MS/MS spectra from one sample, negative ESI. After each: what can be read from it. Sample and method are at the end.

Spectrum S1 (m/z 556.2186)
149.0607	6	C9H9O2-
191.0714	6	C11H11O3-
223.0977	9	C12H15O4-
267.0876	83	C13H15O6-
487.1490	10	C24H25NO10-•
556.2194	100	C29H34NO10- precursor
-> Ion formula probably C29H34NO10-.

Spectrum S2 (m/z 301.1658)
165.1285	4	C11H17O-
183.1390	100	C11H19O2-
227.1289	7	C12H19O4- loss of C3H6O2
301.1658	32	C15H25O6- precursor
-> C15H25O6-; most likely C15H26O6 as [M-H]-. No structure assigned.

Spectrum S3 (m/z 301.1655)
165.1286	4
183.1392	100	C11H19O2-
209.1185	4
227.1290	8	C12H19O4- loss of C3H6O2
301.1658	35	C15H25O6- precursor
-> C15H25O6-; most likely C15H26O6 as [M-H]-. No structure assigned.

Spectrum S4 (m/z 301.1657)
165.1286	4	C11H17O-
183.1392	100	C11H19O2-
209.1185	4
227.1290	8	C12H19O4- loss of C3H6O2
301.1656	31	C15H25O6- precursor
-> C15H25O6-; most likely C15H26O6 as [M-H]-. No structure assigned.

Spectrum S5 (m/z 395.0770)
109.0296	10	C6H5O2-
173.0609	10	C11H9O2-
323.0925	38	C19H15O5- loss of C2O3
351.0876	100	C20H15O6- loss of CO2
395.0773	21	C21H15O8- precursor
-> C21H15O8-; most likely C21H16O8 as [M-H]-. No structure assigned.

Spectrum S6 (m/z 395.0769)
308.0688	7
323.0925	46	C19H15O5- loss of C2O3
351.0876	100	C20H15O6- loss of CO2
395.0772	67	C21H15O8- precursor
-> C21H15O8-; most likely C21H16O8 as [M-H]-. No structure assigned.

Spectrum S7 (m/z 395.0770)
308.0692	7
323.0927	46	C19H15O5- loss of C2O3
351.0878	100	C20H15O6- loss of CO2
395.0776	74	C21H15O8- precursor
-> C21H15O8-; most likely C21H16O8 as [M-H]-. No structure assigned.

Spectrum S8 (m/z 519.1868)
71.0138	13	C3H3O2-
73.0294	38	C3H5O2-
117.0194	100	C4H5O4-
329.1759	57	C20H25O4-
373.1649	11	C21H25O6-
473.1815	75	C25H29O9- loss of CH2O2
-> The ion is C26H31O11-.
